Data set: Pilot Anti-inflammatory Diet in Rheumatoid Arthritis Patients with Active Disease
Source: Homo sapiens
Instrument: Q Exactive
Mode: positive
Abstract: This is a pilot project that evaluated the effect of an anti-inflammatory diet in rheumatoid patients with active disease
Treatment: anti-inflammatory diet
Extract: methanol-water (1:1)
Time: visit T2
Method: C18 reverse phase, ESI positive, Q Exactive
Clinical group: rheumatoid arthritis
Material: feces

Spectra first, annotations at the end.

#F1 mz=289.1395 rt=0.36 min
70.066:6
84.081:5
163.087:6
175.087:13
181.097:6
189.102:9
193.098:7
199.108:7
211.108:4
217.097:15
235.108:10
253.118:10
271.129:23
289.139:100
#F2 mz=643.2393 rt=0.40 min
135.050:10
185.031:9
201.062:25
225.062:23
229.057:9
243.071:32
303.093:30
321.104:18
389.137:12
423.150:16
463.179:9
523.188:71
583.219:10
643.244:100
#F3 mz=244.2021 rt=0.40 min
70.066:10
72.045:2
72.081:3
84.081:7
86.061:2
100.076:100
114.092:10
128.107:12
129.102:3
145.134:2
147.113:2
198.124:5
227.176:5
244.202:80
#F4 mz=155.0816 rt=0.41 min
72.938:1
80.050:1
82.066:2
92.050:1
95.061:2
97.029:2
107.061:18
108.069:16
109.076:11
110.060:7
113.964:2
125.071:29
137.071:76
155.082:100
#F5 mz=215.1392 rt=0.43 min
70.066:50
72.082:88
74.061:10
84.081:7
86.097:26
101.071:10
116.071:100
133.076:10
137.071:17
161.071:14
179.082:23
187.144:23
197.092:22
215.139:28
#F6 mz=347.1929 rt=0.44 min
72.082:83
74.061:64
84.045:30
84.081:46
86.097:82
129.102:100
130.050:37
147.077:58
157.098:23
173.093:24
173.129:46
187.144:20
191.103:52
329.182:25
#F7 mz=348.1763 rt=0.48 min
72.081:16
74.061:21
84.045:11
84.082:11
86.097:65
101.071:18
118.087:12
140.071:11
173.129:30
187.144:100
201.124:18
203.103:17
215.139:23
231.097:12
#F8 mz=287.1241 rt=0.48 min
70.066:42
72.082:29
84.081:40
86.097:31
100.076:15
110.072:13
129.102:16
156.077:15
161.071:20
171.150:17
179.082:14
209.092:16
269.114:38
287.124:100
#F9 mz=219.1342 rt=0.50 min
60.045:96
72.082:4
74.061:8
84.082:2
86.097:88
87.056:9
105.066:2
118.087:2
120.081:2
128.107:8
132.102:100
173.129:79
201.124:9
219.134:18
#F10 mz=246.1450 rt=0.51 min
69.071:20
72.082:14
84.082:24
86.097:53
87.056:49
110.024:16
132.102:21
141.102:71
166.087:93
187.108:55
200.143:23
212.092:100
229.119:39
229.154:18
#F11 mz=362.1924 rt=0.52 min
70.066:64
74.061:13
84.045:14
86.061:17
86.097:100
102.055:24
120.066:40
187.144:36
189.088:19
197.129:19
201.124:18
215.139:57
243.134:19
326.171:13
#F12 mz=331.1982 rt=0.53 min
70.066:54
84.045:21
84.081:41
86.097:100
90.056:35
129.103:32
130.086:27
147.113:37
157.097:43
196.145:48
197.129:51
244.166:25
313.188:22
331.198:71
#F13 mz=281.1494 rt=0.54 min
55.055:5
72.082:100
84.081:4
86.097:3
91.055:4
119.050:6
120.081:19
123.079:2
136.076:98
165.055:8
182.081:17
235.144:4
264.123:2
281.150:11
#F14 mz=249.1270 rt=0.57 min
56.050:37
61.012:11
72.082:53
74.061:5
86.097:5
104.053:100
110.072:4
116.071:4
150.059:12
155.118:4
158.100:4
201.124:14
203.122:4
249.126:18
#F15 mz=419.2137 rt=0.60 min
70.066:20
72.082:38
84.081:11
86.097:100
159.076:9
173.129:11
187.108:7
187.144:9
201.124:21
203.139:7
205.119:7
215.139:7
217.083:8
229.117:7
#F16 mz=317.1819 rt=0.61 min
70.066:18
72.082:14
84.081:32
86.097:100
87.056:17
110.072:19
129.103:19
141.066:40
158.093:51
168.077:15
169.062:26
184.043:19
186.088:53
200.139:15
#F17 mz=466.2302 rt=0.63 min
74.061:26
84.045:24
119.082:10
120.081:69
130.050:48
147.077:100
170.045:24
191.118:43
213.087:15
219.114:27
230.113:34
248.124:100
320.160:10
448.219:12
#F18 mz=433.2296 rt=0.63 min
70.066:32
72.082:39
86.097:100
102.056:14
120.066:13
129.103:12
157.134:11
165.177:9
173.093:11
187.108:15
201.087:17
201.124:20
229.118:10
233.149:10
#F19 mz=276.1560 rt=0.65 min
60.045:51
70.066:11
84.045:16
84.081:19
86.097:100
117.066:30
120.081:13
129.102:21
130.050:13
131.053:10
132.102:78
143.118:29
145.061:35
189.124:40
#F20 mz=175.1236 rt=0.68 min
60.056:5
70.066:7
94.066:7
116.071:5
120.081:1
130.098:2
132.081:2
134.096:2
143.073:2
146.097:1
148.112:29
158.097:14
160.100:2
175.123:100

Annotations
F1 (289.1395): C12H21N2O6+; most likely C12H20N2O6 as [M+H]+. No structure assigned. Likely class: Diazines.
Fragment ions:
- 289.139 precursor
- 271.129 C12H19N2O5+ loss of H2O
- 253.118 C12H17N2O4+ loss of 2 H2O
- 235.108 C12H15N2O3+ loss of 3 H2O
- 217.097 C12H13N2O2+ loss of H8O4
- 211.108 C10H15N2O3+ loss of C2H6O3
- 199.108 C9H15N2O3+ loss of C3H6O3
- 193.098 C10H13N2O2+ loss of C2H8O4
- 189.102 C11H13N2O+
- 181.097 C9H13N2O2+
- 175.087 C10H11N2O+
- 163.087 C9H11N2O+
- 84.081 C5H10N+
- 70.066 C4H8N+
Structure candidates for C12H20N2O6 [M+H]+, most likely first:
- 4-[6-(2,3,4-trihydroxybutyl)pyrazin-2-yl]butane-1,2,3-triol, OCC(O)C(O)Cc1cncc(CC(O)C(O)CO)n1: 0.09
- 4-[5-(2,3,4-trihydroxybutyl)pyrazin-2-yl]butane-1,2,3-triol, OCC(O)C(O)Cc1cnc(CC(O)C(O)CO)cn1 (in silico): 0.06
- other: 0.85
F2 (643.2393): Unassigned.
F3 (244.2021): C12H26N3O2+; most likely C12H25N3O2 as [M+H]+. No structure assigned. Likely class: Carboxylic acids and derivatives.
Fragment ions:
- 244.202 precursor
- 227.176 C12H23N2O2+ loss of NH3
- 128.107 C7H14NO+
- 114.092 C6H12NO+
- 100.076 C5H10NO+
- 84.081 C5H10N+
- 70.066 C4H8N+
Structure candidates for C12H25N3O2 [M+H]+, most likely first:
- CCC(=O)NCCCCNCCCNC(C)=O (in silico): 0.17
- CCC(=O)NCCCNCCCCNC(C)=O (in silico): 0.04
- other: 0.79
F4 (155.0816): The ion is C7H11N2O2+. Confidence 0.99.
Fragment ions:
- 155.082 precursor
- 137.071 C7H9N2O+ loss of H2O
- 125.071 C6H9N2O+ loss of CH2O
- 110.060 C6H8NO+ loss of CH3NO
- 109.076 C6H9N2+ loss of CH2O2
- 108.069 C6H8N2+•
- 107.061 C6H7N2+ loss of CH4O2
F5 (215.1392): The ion is C10H19N2O3+. Confidence 1.00. Co-elutes with F7, which gives this ion as a fragment: possibly formed in the source.
Fragment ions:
- 215.139 precursor
- 187.144 C9H19N2O2+ loss of CO
- 137.071 C7H9N2O+ loss of C3H10O2
- 133.076 C8H9N2+ loss of C2H10O3
- 116.071 C5H10NO2+ loss of C5H9NO
- 101.071 C4H9N2O+
- 86.097 C5H12N+
- 84.081 C5H10N+
- 74.061 C3H8NO+
- 72.082 C4H10N+
- 70.066 C4H8N+
F6 (347.1929): C14H27N4O6+; most likely C14H26N4O6 as [M+H]+. No structure assigned. Confidence 0.98.
Fragment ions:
- 329.182 C14H25N4O5+ loss of H2O
- 191.103 C7H15N2O4+
- 187.144 C9H19N2O2+
- 173.129 C8H17N2O2+
- 173.093 C7H13N2O3+
- 157.098 C7H13N2O2+
- 147.077 C5H11N2O3+
- 130.050 C5H8NO3+
- 129.102 C6H13N2O+
- 86.097 C5H12N+
- 84.081 C5H10N+
- 84.045 C4H6NO+
- 74.061 C3H8NO+
- 72.082 C4H10N+
Structure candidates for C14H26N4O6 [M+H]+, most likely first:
- CC(NC(=O)C(NC(=O)CN)C(C)C)C(=O)NC(C(=O)O)C(C)O (in silico): 0.06
- CC(NC(=O)C(NC(=O)C(NC(=O)CN)C(C)C)C(C)O)C(=O)O (in silico): 0.05
- other: 0.89
F7 (348.1763): C14H26N3O7+; most likely C14H25N3O7 as [M+H]+. No structure assigned. Likely class: Polypeptides. Confidence 0.97.
Fragment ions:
- 231.097 C9H15N2O5+
- 215.139 C10H19N2O3+
- 203.103 C8H15N2O4+
- 201.124 C9H17N2O3+
- 187.144 C9H19N2O2+
- 173.129 C8H17N2O2+
- 140.071 C7H10NO2+
- 118.087 C5H12NO2+
- 101.071 C4H9N2O+
- 86.097 C5H12N+
- 84.082 C5H10N+
- 84.045 C4H6NO+
- 74.061 C3H8NO+
- 72.081 C4H10N+
F8 (287.1241): Best ion formula, uncertain: C12H19N2O6+.
Fragment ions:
- 287.124 precursor
- 269.114 C12H17N2O5+ loss of H2O
- 209.092 C10H13N2O3+ loss of C2H6O3
- 179.082 C9H11N2O2+
- 171.150 C9H19N2O+
- 161.071 C9H9N2O+
- 129.102 C6H13N2O+
- 100.076 C5H10NO+
- 86.097 C5H12N+
- 84.081 C5H10N+
- 72.082 C4H10N+
- 70.066 C4H8N+
F9 (219.1342): Neutral formula C9H18N2O4 ([M+H]+); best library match Serylleucine, SMILES C(CC(C)C)(NC(=O)C(N)CO)C(=O)O. The spectrum does not separate it from Ser-Ile (CCC(C)C(NC(=O)C(N)CO)C(=O)O).
Fragment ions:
- 219.134 precursor
- 201.124 C9H17N2O3+ loss of H2O
- 173.129 C8H17N2O2+ loss of CH2O2
- 132.102 C6H14NO2+ loss of C3H5NO2
- 128.107 C7H14NO+ loss of C2H5NO3
- 105.066 C3H9N2O2+
- 87.056 C3H7N2O+
- 86.097 C5H12N+
- 84.082 C5H10N+
- 74.061 C3H8NO+
- 72.082 C4H10N+
- 60.045 C2H6NO+
F10 (246.1450): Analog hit: aspartylleucine | CC(C)CC(NC(=O)C(N)CC(=O)O)C(=O)O | [M+H]+ | delta -0.9840 | +HN -O. So [M+H]+ of C10H19N3O4. The scaffold is a hypothesis.
Fragment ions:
- 229.119 C10H17N2O4+ loss of NH3
- 187.108 C8H15N2O3+ loss of C2H5NO
- 166.087 C9H12NO2+ loss of CH8N2O2
- 141.102 C7H13N2O+
- 132.102 C6H14NO2+
- 110.024 C5H4NO2+
- 87.056 C3H7N2O+
- 86.097 C5H12N+
- 84.082 C5H10N+
- 72.082 C4H10N+
- 69.071 C5H9+
F11 (362.1924): C15H28N3O7+; most likely C15H27N3O7 as [M+H]+. No structure assigned. Likely class: Polypeptides. Confidence 0.95.
Fragment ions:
- 326.171 C15H24N3O5+ loss of 2 H2O
- 243.134 C11H19N2O4+
- 215.139 C10H19N2O3+
- 201.124 C9H17N2O3+
- 197.129 C10H17N2O2+
- 189.088 C7H13N2O4+
- 187.144 C9H19N2O2+
- 120.066 C4H10NO3+
- 102.055 C4H8NO2+
- 86.097 C5H12N+
- 86.061 C4H8NO+
- 84.045 C4H6NO+
- 74.061 C3H8NO+
- 70.066 C4H8N+
Structure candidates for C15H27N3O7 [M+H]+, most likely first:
- Ile-Glu-Thr, CCC(C)C(N)C(=O)NC(CCC(=O)O)C(=O)NC(C(=O)O)C(C)O: 0.25
- Leu-Glu-Thr, CC(C)CC(N)C(=O)NC(CCC(=O)O)C(=O)NC(C(=O)O)C(C)O: 0.05
- other: 0.70
F12 (331.1982): The ion is C14H27N4O5+. Confidence 0.99.
Fragment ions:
- 331.198 precursor
- 313.188 C14H25N4O4+ loss of H2O
- 244.166 C11H22N3O3+ loss of C3H5NO2
- 197.129 C10H17N2O2+
- 196.145 C10H18N3O+
- 157.097 C7H13N2O2+
- 147.113 C6H15N2O2+
- 130.086 C6H12NO2+
- 129.103 C6H13N2O+
- 90.056 C3H8NO2+
- 86.097 C5H12N+
- 84.081 C5H10N+
- 84.045 C4H6NO+
- 70.066 C4H8N+
F13 (281.1494): Formula C14H20N2O4, ion [M+H]+. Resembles Val-Tyr (CC(C)C(N)C(=O)NC(Cc1ccc(O)cc1)C(=O)O) but not peak for peak; possibly an isomer. Could also be Tyrosyl-Valine (CC(C)C(NC(=O)C(N)Cc1ccc(O)cc1)C(=O)O). Compound class: Carboxylic acids and derivatives.
Fragment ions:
- 281.150 precursor
- 235.144 C13H19N2O2+ loss of CH2O2
- 182.081 C9H12NO3+ loss of C5H9NO
- 165.055 C9H9O3+
- 136.076 C8H10NO+
- 119.050 C8H7O+
- 91.055 C7H7+
- 72.082 C4H10N+
- 55.055 C4H7+
F14 (249.1270): C10H20N2O3S, seen as [M+H]+. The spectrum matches met-val, CSCCC(N)C(=O)NC(C(=O)O)C(C)C (MSI level 2). Belongs to Organic acids and derivatives > Carboxylic acids and derivatives.
Fragment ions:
- 249.126 precursor
- 203.122 C9H19N2OS+ loss of CH2O2
- 201.124 C9H17N2O3+ loss of CH4S
- 158.100 C8H16NS+ loss of C2H5NO3
- 155.118 C8H15N2O+ loss of C2H6O2S
- 116.071 C5H10NO2+ from *NC(C(=O)O)C(C)C
- 104.053 C4H10NS+ from *C(N)CCSC
- 86.097 C5H12N+
- 74.061 C3H8NO+
- 72.082 C4H10N+ valine immonium
- 61.012 C2H5S+
- 56.050 C3H6N+
F15 (419.2137): C17H31N4O8+; most likely C17H30N4O8 as [M+H]+. No structure assigned. Confidence 0.91.
Fragment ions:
- 217.083 C8H13N2O5+
- 215.139 C10H19N2O3+
- 205.119 C8H17N2O4+
- 203.139 C9H19N2O3+
- 201.124 C9H17N2O3+
- 187.144 C9H19N2O2+
- 187.108 C8H15N2O3+
- 173.129 C8H17N2O2+
- 159.076 C6H11N2O3+
- 86.097 C5H12N+
- 84.081 C5H10N+
- 72.082 C4H10N+
- 70.066 C4H8N+
F16 (317.1819): C13H25N4O5+; most likely C13H24N4O5 as [M+H]+. No structure assigned. Confidence 0.96.
Fragment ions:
- 200.139 C9H18N3O2+
- 186.088 C7H12N3O3+
- 169.062 C7H9N2O3+
- 168.077 C7H10N3O2+
- 158.093 C6H12N3O2+
- 141.066 C6H9N2O2+
- 129.103 C6H13N2O+
- 110.072 C5H8N3+
- 87.056 C3H7N2O+
- 86.097 C5H12N+
- 84.081 C5H10N+
- 72.082 C4H10N+
- 70.066 C4H8N+
F17 (466.2302): C21H32N5O7+; most likely C21H31N5O7 as [M+H]+. No structure assigned.
Fragment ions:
- 448.219 C21H30N5O6+ loss of H2O
- 320.160 C16H22N3O4+
- 248.124 C9H18N3O5+
- 219.114 C12H15N2O2+
- 213.087 C9H13N2O4+
- 191.118 C11H15N2O+
- 170.045 C7H8NO4+
- 147.077 C5H11N2O3+
- 130.050 C5H8NO3+
- 120.081 C8H10N+
- 119.082 C4H11N2O2+
- 84.045 C4H6NO+
- 74.061 C3H8NO+
Structure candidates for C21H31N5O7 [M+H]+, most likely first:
- CC(N)C(=O)NC(Cc1ccccc1)C(=O)NC(C(=O)NC(CCC(N)=O)C(=O)O)C(C)O (in silico): 0.09
- CC(NC(=O)C(N)Cc1ccccc1)C(=O)NC(C(=O)NC(CCC(N)=O)C(=O)O)C(C)O (in silico): 0.05
- other: 0.86
F18 (433.2296): C18H33N4O8+; most likely C18H32N4O8 as [M+H]+. No structure assigned. Confidence 0.93.
Fragment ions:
- 233.149 C10H21N2O4+
- 201.124 C9H17N2O3+
- 201.087 C8H13N2O4+
- 187.108 C8H15N2O3+
- 173.093 C7H13N2O3+
- 157.134 C8H17N2O+
- 129.103 C6H13N2O+
- 120.066 C4H10NO3+
- 102.056 C4H8NO2+
- 86.097 C5H12N+
- 72.082 C4H10N+
- 70.066 C4H8N+
F19 (276.1560): C11H22N3O5+; most likely C11H21N3O5 as [M+H]+. No structure assigned. Likely class: Carboxylic acids and derivatives.
Fragment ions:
- 189.124 C8H17N2O3+ loss of C3H5NO2
- 145.061 C5H9N2O3+
- 143.118 C7H15N2O+
- 132.102 C6H14NO2+
- 130.050 C5H8NO3+
- 129.102 C6H13N2O+
- 120.081 C8H10N+
- 117.066 C4H9N2O2+
- 86.097 C5H12N+
- 84.081 C5H10N+
- 84.045 C4H6NO+
- 70.066 C4H8N+
- 60.045 C2H6NO+
Structure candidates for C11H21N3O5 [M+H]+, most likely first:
- Ser-Gly-Leu, CC(C)CC(NC(=O)CNC(=O)C(N)CO)C(=O)O: 0.45
- Ser-Gly-Ile, CCC(C)C(NC(=O)CNC(=O)C(N)CO)C(=O)O: 0.05
- other: 0.50
F20 (175.1236): C11H15N2+; most likely C11H14N2 as [M+H]+. No structure assigned.
Fragment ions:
- 175.123 precursor
- 158.097 C11H12N+ loss of NH3
- 148.112 C10H14N+ loss of HCN
- 146.097 C10H12N+ loss of CH3N
- 134.096 C9H12N+ loss of C2H3N
- 132.081 C9H10N+ loss of C2H5N
- 120.081 C8H10N+ loss of C3H5N
- 94.066 C6H8N+ loss of C5H7N
- 70.066 C4H8N+
